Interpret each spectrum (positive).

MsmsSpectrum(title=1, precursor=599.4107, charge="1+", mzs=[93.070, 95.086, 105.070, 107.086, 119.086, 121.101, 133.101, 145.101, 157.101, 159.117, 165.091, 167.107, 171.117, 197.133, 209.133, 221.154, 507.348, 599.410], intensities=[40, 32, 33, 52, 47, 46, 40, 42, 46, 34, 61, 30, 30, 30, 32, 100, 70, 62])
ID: Ion formula C40H55O4+; adduct and structure open. (p = 0.99). RT = 5.4 min.
Peak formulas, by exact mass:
599.410 = C40H55O4+ precursor
507.348 = C33H47O4+ (loss of C7H8)
221.154 = C14H21O2+
209.133 = C16H17+
197.133 = C15H17+
171.117 = C13H15+
167.107 = C10H15O2+
165.091 = C10H13O2+
159.117 = C12H15+
157.101 = C12H13+
145.101 = C11H13+
133.101 = C10H13+
121.101 = C9H13+
119.086 = C9H11+
107.086 = C8H11+
105.070 = C8H9+
95.086 = C7H11+
93.070 = C7H9+

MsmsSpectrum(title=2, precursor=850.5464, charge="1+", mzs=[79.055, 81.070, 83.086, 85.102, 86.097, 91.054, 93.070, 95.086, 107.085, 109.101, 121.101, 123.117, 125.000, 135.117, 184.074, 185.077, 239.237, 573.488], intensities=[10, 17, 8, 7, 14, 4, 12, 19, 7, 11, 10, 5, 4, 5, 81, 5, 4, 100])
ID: Ion formula C43H81NO13P+; adduct and structure open. Class: Glycerophospholipids. (p = 0.99). RT = 5.4 min.
Peak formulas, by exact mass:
573.488 = C37H65O4+
184.074 = C5H15NO4P+
135.117 = C10H15+
123.117 = C9H15+
121.101 = C9H13+
109.101 = C8H13+
107.085 = C8H11+
95.086 = C7H11+
93.070 = C7H9+
91.054 = C7H7+
85.102 = C6H13+
83.086 = C6H11+
81.070 = C6H9+
79.055 = C6H7+

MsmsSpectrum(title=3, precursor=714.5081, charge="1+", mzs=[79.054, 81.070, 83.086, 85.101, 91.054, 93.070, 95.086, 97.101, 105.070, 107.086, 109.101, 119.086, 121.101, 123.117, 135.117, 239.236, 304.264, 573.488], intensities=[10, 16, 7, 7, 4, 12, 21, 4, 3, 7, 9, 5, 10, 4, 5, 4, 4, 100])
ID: Level 3: PE 34:3 | C39H72NO8P | [M+H]+. RT = 5.4 min.
Peak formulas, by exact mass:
573.488 = C37H65O4+ (loss of C2H8NO4P)
304.264 = C20H34NO+
135.117 = C10H15+
121.101 = C9H13+
119.086 = C9H11+
109.101 = C8H13+
107.086 = C8H11+
95.086 = C7H11+
93.070 = C7H9+
91.054 = C7H7+
85.101 = C6H13+
83.086 = C6H11+
81.070 = C6H9+
79.054 = C6H7+

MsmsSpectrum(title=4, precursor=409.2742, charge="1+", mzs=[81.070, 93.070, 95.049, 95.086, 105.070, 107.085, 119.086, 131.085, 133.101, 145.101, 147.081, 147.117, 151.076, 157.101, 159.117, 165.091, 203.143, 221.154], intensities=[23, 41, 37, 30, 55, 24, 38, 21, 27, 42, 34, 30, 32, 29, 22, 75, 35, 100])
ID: Likely formula C27H36O3 ([M+H]+, ion C27H37O3+). (p = 0.82). RT = 5.4 min.
Peak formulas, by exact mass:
221.154 = C14H21O2+ (loss of C13H16O)
203.143 = C14H19O+
165.091 = C10H13O2+
159.117 = C12H15+
157.101 = C12H13+
151.076 = C9H11O2+
147.117 = C11H15+
147.081 = C10H11O+
145.101 = C11H13+
133.101 = C10H13+
131.085 = C10H11+
119.086 = C9H11+
107.085 = C8H11+
105.070 = C8H9+
95.086 = C7H11+
95.049 = C6H7O+
93.070 = C7H9+
81.070 = C6H9+
Structure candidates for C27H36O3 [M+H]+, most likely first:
Apo-10'-violaxanthal, CC(C=CC=O)=CC=CC=C(C)C=CC=C(C)C=CC12OC1(C)CC(O)CC2(C)C, p=23%
CC(C=CC=O)=CC=CC=C(C)C=CC=C(C)C1C=C2C(C)(C)CC(O)CC2(C)O1 (in silico), p=5%
CC(=O)CCCC(C)(C)C(=O)C=CC(C)=CC=CC(C)=CC=CC=C(C)C=CC=O, p=3%
something else, p=69%

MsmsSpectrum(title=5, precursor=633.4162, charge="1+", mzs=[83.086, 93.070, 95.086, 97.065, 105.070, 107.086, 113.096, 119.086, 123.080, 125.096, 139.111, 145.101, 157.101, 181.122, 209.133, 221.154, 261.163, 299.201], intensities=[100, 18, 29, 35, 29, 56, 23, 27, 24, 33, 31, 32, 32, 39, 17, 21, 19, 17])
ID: Ion formula C40H57O6+; adduct and structure open. (p = 0.96). RT = 5.4 min.
Peak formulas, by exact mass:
299.201 = C20H27O2+
261.163 = C20H21+
221.154 = C14H21O2+
209.133 = C16H17+
181.122 = C11H17O2+
157.101 = C12H13+
145.101 = C11H13+
139.111 = C9H15O+
125.096 = C8H13O+
123.080 = C8H11O+
119.086 = C9H11+
113.096 = C7H13O+
107.086 = C8H11+
105.070 = C8H9+
97.065 = C6H9O+
95.086 = C7H11+
93.070 = C7H9+
83.086 = C6H11+

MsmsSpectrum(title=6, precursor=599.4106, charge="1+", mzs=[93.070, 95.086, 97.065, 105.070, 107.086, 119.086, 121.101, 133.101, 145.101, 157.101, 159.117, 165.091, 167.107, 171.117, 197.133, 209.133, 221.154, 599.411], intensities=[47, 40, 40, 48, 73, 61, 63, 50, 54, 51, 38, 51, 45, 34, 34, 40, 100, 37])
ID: Ion formula C40H55O4+; adduct and structure open. (p = 0.91). RT = 5.5 min.
Peak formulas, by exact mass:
599.411 = C40H55O4+ precursor
221.154 = C14H21O2+
209.133 = C16H17+
197.133 = C15H17+
171.117 = C13H15+
167.107 = C10H15O2+
165.091 = C10H13O2+
159.117 = C12H15+
157.101 = C12H13+
145.101 = C11H13+
133.101 = C10H13+
121.101 = C9H13+
119.086 = C9H11+
107.086 = C8H11+
105.070 = C8H9+
97.065 = C6H9O+
95.086 = C7H11+
93.070 = C7H9+

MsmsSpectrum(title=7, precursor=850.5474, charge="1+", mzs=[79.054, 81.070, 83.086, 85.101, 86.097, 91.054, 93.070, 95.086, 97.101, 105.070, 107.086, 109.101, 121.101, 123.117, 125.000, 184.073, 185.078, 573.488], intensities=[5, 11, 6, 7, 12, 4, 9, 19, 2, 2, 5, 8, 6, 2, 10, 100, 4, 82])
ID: Ion formula C43H81NO13P+; adduct and structure open. (p = 0.99). RT = 5.5 min.
Peak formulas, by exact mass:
573.488 = C37H65O4+
184.073 = C5H15NO4P+
125.000 = C2H6O4P+
121.101 = C9H13+
109.101 = C8H13+
107.086 = C8H11+
95.086 = C7H11+
93.070 = C7H9+
91.054 = C7H7+
85.101 = C6H13+
83.086 = C6H11+
81.070 = C6H9+
79.054 = C6H7+

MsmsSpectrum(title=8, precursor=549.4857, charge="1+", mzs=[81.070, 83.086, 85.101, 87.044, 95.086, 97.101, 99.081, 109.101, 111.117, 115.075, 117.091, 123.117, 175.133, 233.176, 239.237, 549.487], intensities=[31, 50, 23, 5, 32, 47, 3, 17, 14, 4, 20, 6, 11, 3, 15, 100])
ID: Ion formula C35H65O4+; adduct and structure open. (p = 0.99). RT = 5.5 min.
Peak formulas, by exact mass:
549.487 = C35H65O4+ precursor
239.237 = C16H31O+
175.133 = C9H19O3+
123.117 = C9H15+
117.091 = C6H13O2+
115.075 = C6H11O2+
111.117 = C8H15+
109.101 = C8H13+
99.081 = C6H11O+
97.101 = C7H13+
95.086 = C7H11+
87.044 = C4H7O2+
85.101 = C6H13+
83.086 = C6H11+
81.070 = C6H9+

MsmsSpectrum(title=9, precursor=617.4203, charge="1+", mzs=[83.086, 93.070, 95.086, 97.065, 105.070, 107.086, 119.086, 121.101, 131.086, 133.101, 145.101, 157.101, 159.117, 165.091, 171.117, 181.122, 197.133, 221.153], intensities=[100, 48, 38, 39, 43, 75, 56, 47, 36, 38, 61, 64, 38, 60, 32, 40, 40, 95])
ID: Ion formula probably C40H57O5+. (p = 0.88). RT = 5.5 min.
Peak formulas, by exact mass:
221.153 = C14H21O2+
197.133 = C15H17+
181.122 = C11H17O2+
171.117 = C13H15+
165.091 = C10H13O2+
159.117 = C12H15+
157.101 = C12H13+
145.101 = C11H13+
133.101 = C10H13+
131.086 = C10H11+
121.101 = C9H13+
119.086 = C9H11+
107.086 = C8H11+
105.070 = C8H9+
97.065 = C6H9O+
95.086 = C7H11+
93.070 = C7H9+
83.086 = C6H11+

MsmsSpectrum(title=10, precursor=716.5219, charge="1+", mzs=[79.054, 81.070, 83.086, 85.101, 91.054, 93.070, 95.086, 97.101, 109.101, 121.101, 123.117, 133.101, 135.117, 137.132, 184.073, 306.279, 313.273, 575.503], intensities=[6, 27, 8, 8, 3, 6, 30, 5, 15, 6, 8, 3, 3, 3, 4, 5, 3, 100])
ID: [M+H]+ of PE 34:2, C39H74NO8P (rule-based lipid annotation). RT = 5.6 min.
Peak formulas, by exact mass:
575.503 = C37H67O4+ (loss of C2H8NO4P)
306.279 = C20H36NO+
123.117 = C9H15+
121.101 = C9H13+
109.101 = C8H13+
97.101 = C7H13+
95.086 = C7H11+
93.070 = C7H9+
85.101 = C6H13+
83.086 = C6H11+
81.070 = C6H9+
79.054 = C6H7+

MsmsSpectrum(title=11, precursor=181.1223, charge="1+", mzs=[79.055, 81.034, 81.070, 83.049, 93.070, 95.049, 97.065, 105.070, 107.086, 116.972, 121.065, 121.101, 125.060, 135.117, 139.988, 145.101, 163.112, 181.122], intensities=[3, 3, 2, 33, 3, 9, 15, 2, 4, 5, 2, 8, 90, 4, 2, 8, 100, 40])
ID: Ion formula C11H17O2+; adduct and structure open. (p = 1.00). RT = 5.6 min.
Peak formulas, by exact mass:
181.122 = C11H17O2+ precursor
163.112 = C11H15O+ (loss of H2O)
145.101 = C11H13+ (loss of 2 H2O)
125.060 = C7H9O2+ (loss of C4H8)
121.101 = C9H13+ (loss of C2H4O2)
97.065 = C6H9O+ (loss of C5H8O)
95.049 = C6H7O+ (loss of C5H10O)
83.049 = C5H7O+ (loss of C6H10O)

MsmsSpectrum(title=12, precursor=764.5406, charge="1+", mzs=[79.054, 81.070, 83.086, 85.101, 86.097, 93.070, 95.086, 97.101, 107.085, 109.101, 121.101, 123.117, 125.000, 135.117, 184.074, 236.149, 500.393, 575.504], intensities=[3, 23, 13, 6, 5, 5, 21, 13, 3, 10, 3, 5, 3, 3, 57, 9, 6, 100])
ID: Precursor ion composition C40H79NO10P+; no structure assigned. RT = 5.6 min.
Peak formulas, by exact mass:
575.504 = C37H67O4+ (loss of C3H12NO6P)
500.393 = C28H54NO6+
236.149 = C10H22NO5+
184.074 = C5H15NO4P+
123.117 = C9H15+
109.101 = C8H13+
97.101 = C7H13+
95.086 = C7H11+
93.070 = C7H9+
86.097 = C5H12N+
85.101 = C6H13+
83.086 = C6H11+
81.070 = C6H9+

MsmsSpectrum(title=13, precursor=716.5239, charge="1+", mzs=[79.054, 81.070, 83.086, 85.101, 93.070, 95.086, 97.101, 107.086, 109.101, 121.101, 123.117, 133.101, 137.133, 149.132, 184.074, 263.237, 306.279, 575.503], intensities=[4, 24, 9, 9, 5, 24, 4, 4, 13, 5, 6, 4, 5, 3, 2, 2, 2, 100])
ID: PE 34:2, C39H74NO8P, [M+H]+; phosphatidylethanolamine by its class-specific fragments. RT = 5.6 min.
Peak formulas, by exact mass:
575.503 = C37H67O4+ (loss of C2H8NO4P)
137.133 = C10H17+
123.117 = C9H15+
121.101 = C9H13+
109.101 = C8H13+
107.086 = C8H11+
95.086 = C7H11+
93.070 = C7H9+
85.101 = C6H13+
83.086 = C6H11+
81.070 = C6H9+

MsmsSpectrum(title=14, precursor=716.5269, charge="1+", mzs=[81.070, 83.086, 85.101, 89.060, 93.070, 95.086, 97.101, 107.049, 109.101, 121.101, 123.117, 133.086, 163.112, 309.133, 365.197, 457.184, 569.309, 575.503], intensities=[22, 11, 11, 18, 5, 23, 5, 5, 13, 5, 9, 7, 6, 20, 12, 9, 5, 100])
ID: Fragments are those of a phosphatidylethanolamine. Mass fits PE 34:2, C39H74NO8P, as [M+H]+. RT = 5.7 min.
Peak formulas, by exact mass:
575.503 = C37H67O4+ (loss of C2H8NO4P)
163.112 = C11H15O+
123.117 = C9H15+
121.101 = C9H13+
109.101 = C8H13+
107.049 = C7H7O+
97.101 = C7H13+
95.086 = C7H11+
93.070 = C7H9+
85.101 = C6H13+
83.086 = C6H11+
81.070 = C6H9+

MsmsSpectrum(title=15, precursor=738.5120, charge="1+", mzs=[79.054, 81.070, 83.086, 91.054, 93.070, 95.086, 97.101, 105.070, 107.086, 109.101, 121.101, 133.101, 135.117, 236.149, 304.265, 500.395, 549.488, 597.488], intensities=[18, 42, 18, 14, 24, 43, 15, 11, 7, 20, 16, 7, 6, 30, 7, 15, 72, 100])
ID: Lipid PE 36:5 (C41H72NO8P, [M+H]+); chains and positions are not fixed. (p = 0.95). RT = 5.7 min.
Peak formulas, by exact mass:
597.488 = C39H65O4+ (loss of C2H8NO4P)
549.488 = C35H65O4+ (loss of C6H8NO4P)
304.265 = C20H34NO+
236.149 = C10H22NO5+
135.117 = C10H15+
133.101 = C10H13+
121.101 = C9H13+
109.101 = C8H13+
107.086 = C8H11+
105.070 = C8H9+
97.101 = C7H13+
95.086 = C7H11+
93.070 = C7H9+
91.054 = C7H7+
83.086 = C6H11+
81.070 = C6H9+
79.054 = C6H7+

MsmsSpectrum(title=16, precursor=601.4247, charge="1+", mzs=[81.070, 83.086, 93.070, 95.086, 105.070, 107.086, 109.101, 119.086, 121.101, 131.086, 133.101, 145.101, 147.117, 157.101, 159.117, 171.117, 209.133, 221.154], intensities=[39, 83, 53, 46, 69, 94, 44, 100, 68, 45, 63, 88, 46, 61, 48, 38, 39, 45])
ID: Ion formula C40H57O4+; adduct and structure open. (p = 0.98). RT = 5.7 min.
Peak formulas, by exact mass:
221.154 = C14H21O2+
209.133 = C16H17+
171.117 = C13H15+
159.117 = C12H15+
157.101 = C12H13+
147.117 = C11H15+
145.101 = C11H13+
133.101 = C10H13+
131.086 = C10H11+
121.101 = C9H13+
119.086 = C9H11+
109.101 = C8H13+
107.086 = C8H11+
105.070 = C8H9+
95.086 = C7H11+
93.070 = C7H9+
83.086 = C6H11+
81.070 = C6H9+

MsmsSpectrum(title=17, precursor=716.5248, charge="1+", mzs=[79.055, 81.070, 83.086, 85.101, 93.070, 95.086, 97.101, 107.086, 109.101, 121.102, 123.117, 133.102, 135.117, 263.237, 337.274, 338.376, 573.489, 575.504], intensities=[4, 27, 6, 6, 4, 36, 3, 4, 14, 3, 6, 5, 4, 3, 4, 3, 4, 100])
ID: phosphatidylethanolamine; PE 34:2; C39H74NO8P; [M+H]+. RT = 5.7 min.
Peak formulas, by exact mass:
575.504 = C37H67O4+ (loss of C2H8NO4P)
573.489 = C37H65O4+ (loss of C2H10NO4P)
337.274 = C21H37O3+
133.102 = C10H13+
123.117 = C9H15+
109.101 = C8H13+
95.086 = C7H11+
93.070 = C7H9+
85.101 = C6H13+
83.086 = C6H11+
81.070 = C6H9+

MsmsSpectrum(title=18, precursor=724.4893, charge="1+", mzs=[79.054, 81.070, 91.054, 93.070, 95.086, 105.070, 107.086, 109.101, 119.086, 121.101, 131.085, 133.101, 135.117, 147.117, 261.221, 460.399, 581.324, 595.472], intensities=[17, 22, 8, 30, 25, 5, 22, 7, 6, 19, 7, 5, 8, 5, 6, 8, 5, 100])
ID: Ion formula C38H72NNaO8P+; adduct and structure open. Another ion of the same compound would help confirm this. (p = 0.97). RT = 5.7 min.
Peak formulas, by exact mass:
460.399 = C26H54NO5+
261.221 = C18H29O+
147.117 = C11H15+
135.117 = C10H15+
133.101 = C10H13+
131.085 = C10H11+
121.101 = C9H13+
119.086 = C9H11+
109.101 = C8H13+
107.086 = C8H11+
105.070 = C8H9+
95.086 = C7H11+
93.070 = C7H9+
91.054 = C7H7+
81.070 = C6H9+
79.054 = C6H7+

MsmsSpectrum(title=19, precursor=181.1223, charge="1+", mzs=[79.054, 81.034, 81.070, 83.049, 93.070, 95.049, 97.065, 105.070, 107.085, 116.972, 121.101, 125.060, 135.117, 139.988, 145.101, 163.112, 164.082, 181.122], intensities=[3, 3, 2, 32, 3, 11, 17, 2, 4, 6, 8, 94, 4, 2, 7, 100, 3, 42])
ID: Ion formula C11H17O2+; adduct and structure open. (p = 1.00). RT = 5.7 min.
Peak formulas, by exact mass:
181.122 = C11H17O2+ precursor
163.112 = C11H15O+ (loss of H2O)
145.101 = C11H13+ (loss of 2 H2O)
125.060 = C7H9O2+ (loss of C4H8)
121.101 = C9H13+ (loss of C2H4O2)
97.065 = C6H9O+ (loss of C5H8O)
95.049 = C6H7O+ (loss of C5H10O)
83.049 = C5H7O+ (loss of C6H10O)

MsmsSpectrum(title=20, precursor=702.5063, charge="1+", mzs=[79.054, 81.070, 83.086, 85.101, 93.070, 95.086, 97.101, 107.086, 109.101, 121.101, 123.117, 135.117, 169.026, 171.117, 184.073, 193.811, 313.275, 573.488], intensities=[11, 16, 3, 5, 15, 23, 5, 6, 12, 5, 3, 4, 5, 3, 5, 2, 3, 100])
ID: Ion formula C38H73NO8P+; adduct and structure open. (p = 0.99). RT = 5.7 min.
Peak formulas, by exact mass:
573.488 = C37H65O4+ (loss of CH8NO4P)
184.073 = C5H15NO4P+
169.026 = C4H10O5P+
135.117 = C10H15+
121.101 = C9H13+
109.101 = C8H13+
107.086 = C8H11+
97.101 = C7H13+
95.086 = C7H11+
93.070 = C7H9+
85.101 = C6H13+
81.070 = C6H9+
79.054 = C6H7+

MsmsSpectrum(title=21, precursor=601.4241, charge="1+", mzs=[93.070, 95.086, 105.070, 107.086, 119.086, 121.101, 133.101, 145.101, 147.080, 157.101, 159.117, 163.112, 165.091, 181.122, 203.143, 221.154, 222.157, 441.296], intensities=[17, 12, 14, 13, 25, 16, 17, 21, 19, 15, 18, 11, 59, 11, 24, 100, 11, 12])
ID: Ion formula C40H57O4+; adduct and structure open. (p = 1.00). RT = 5.8 min.
Peak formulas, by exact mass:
221.154 = C14H21O2+
203.143 = C14H19O+
181.122 = C11H17O2+
165.091 = C10H13O2+
163.112 = C11H15O+
159.117 = C12H15+
157.101 = C12H13+
147.080 = C10H11O+
145.101 = C11H13+
133.101 = C10H13+
121.101 = C9H13+
119.086 = C9H11+
107.086 = C8H11+
105.070 = C8H9+
95.086 = C7H11+
93.070 = C7H9+

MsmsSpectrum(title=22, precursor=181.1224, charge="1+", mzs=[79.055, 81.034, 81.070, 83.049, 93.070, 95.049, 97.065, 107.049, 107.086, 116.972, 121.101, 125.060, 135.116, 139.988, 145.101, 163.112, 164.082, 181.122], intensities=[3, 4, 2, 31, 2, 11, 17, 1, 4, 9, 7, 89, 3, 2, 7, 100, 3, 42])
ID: Ion formula C11H17O2+; adduct and structure open. (p = 1.00). RT = 5.8 min.
Peak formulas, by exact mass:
181.122 = C11H17O2+ precursor
163.112 = C11H15O+ (loss of H2O)
145.101 = C11H13+ (loss of 2 H2O)
125.060 = C7H9O2+ (loss of C4H8)
121.101 = C9H13+ (loss of C2H4O2)
97.065 = C6H9O+ (loss of C5H8O)
95.049 = C6H7O+ (loss of C5H10O)
83.049 = C5H7O+ (loss of C6H10O)

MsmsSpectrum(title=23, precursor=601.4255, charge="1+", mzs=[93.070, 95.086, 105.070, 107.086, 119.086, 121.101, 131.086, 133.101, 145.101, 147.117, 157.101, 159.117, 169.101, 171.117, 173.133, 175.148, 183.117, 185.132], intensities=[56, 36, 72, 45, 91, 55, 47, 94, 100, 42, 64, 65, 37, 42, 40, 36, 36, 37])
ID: Ion formula C40H57O4+; adduct and structure open. Class: Prenol lipids. (p = 1.00). RT = 5.9 min.
Peak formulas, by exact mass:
185.132 = C14H17+
183.117 = C14H15+
175.148 = C13H19+
173.133 = C13H17+
171.117 = C13H15+
169.101 = C13H13+
159.117 = C12H15+
157.101 = C12H13+
147.117 = C11H15+
145.101 = C11H13+
133.101 = C10H13+
131.086 = C10H11+
121.101 = C9H13+
119.086 = C9H11+
107.086 = C8H11+
105.070 = C8H9+
95.086 = C7H11+
93.070 = C7H9+

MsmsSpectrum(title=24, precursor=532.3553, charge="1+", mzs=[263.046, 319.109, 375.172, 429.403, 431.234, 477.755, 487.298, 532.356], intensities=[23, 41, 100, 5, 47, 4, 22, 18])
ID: Best formula C31H50NO4P as [M+H]+; not identified further. RT = 6.0 min.
Peak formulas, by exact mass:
532.356 = C31H51NO4P+ precursor
487.298 = C29H44O4P+ (loss of C2H7N)
431.234 = C25H36O4P+ (loss of C6H15N)
375.172 = C21H28O4P+ (loss of C10H23N)
319.109 = C17H20O4P+
263.046 = C13H12O4P+

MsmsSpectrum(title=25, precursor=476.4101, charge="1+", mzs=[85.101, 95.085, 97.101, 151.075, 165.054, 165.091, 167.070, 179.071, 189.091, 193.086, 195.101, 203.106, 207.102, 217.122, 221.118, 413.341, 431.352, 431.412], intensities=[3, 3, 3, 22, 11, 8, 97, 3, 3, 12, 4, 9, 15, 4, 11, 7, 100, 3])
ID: Best formula C30H53NO3 as [M+H]+; not identified further. RT = 6.5 min.
Peak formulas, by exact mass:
431.352 = C28H47O3+ (loss of C2H7N)
413.341 = C28H45O2+ (loss of C2H9NO)
221.118 = C13H17O3+
217.122 = C14H17O2+
207.102 = C12H15O3+
203.106 = C13H15O2+
193.086 = C11H13O3+
167.070 = C9H11O3+
165.091 = C10H13O2+
165.054 = C9H9O3+
151.075 = C9H11O2+

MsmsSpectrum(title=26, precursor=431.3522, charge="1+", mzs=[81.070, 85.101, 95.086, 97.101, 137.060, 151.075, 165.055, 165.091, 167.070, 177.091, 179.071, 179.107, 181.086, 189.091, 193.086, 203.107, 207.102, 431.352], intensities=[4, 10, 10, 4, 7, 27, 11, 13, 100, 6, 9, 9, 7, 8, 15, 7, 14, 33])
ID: Ion formula C28H47O3+; adduct and structure open. (p = 0.99). RT = 6.7 min.
Peak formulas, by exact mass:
431.352 = C28H47O3+ precursor
207.102 = C12H15O3+
203.107 = C13H15O2+
193.086 = C11H13O3+
189.091 = C12H13O2+
181.086 = C10H13O3+
179.107 = C11H15O2+
179.071 = C10H11O3+
177.091 = C11H13O2+
167.070 = C9H11O3+
165.091 = C10H13O2+
165.055 = C9H9O3+
151.075 = C9H11O2+
137.060 = C8H9O2+
95.086 = C7H11+
85.101 = C6H13+

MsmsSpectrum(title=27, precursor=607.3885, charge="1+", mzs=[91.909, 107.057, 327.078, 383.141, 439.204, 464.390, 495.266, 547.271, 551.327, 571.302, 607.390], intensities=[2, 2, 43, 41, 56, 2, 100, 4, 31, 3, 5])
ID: Likely formula C38H55O4P ([M+H]+, ion C38H56O4P+). (p = 0.96). RT = 6.7 min.
Peak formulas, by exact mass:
607.390 = C38H56O4P+ precursor
551.327 = C34H48O4P+ (loss of C4H8)
495.266 = C30H40O4P+ (loss of C8H16)
439.204 = C26H32O4P+ (loss of C12H24)
383.141 = C22H24O4P+
327.078 = C18H16O4P+
Structure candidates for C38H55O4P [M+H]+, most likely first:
CC(C)(C)c1ccc(OP(=O)(Oc2ccc(C(C)(C)C)cc2C(C)(C)C)Oc2ccc(C(C)(C)C)cc2C(C)(C)C)cc1 (in silico), p=15%
(2-tert-butylphenyl) bis(2,4-ditert-butylphenyl) phosphate, CC(C)(C)c1ccc(OP(=O)(Oc2ccccc2C(C)(C)C)Oc2ccc(C(C)(C)C)cc2C(C)(C)C)c(C(C)(C)C)c1, p=14%
something else, p=71%

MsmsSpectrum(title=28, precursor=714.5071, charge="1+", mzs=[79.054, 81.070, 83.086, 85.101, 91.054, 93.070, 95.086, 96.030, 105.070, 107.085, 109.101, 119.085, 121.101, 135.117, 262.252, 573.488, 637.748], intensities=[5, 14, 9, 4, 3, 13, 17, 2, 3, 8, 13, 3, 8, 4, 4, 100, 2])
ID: [M+H]+ of PE 34:3, C39H72NO8P (rule-based lipid annotation). RT = 7.7 min.
Peak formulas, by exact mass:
573.488 = C37H65O4+ (loss of C2H8NO4P)
121.101 = C9H13+
109.101 = C8H13+
107.085 = C8H11+
95.086 = C7H11+
93.070 = C7H9+
85.101 = C6H13+
83.086 = C6H11+
81.070 = C6H9+
79.054 = C6H7+

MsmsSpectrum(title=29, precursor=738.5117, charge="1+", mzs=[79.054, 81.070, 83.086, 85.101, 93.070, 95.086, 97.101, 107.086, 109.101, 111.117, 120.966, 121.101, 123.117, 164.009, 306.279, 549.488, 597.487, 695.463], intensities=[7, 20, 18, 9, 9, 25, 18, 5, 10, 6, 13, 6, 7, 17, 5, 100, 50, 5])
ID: phosphatidylethanolamine; PE 36:5; C41H72NO8P; [M+H]+. RT = 7.7 min.
Peak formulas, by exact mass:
695.463 = C39H68O8P+ (loss of C2H5N)
597.487 = C39H65O4+ (loss of C2H8NO4P)
549.488 = C35H65O4+ (loss of C6H8NO4P)
306.279 = C20H36NO+
123.117 = C9H15+
121.101 = C9H13+
111.117 = C8H15+
109.101 = C8H13+
107.086 = C8H11+
97.101 = C7H13+
95.086 = C7H11+
93.070 = C7H9+
85.101 = C6H13+
83.086 = C6H11+
81.070 = C6H9+
79.054 = C6H7+

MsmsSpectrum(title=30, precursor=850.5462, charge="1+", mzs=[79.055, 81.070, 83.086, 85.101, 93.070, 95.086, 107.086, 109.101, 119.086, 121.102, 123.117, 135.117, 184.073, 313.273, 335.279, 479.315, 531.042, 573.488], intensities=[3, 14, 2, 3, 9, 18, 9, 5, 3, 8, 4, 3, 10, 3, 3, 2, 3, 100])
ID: [M+NH4]+ of PI 34:3, C43H77O13P (rule-based lipid annotation). RT = 7.7 min.
Peak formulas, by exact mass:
573.488 = C37H65O4+
121.102 = C9H13+
109.101 = C8H13+
107.086 = C8H11+
95.086 = C7H11+
93.070 = C7H9+
81.070 = C6H9+

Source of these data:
Organism: Cucumis melo
Mass spectrometer: Q Exactive
Treatment: Bacillus FZB42
Material: leaf 3
Study: bacterized plants
Repository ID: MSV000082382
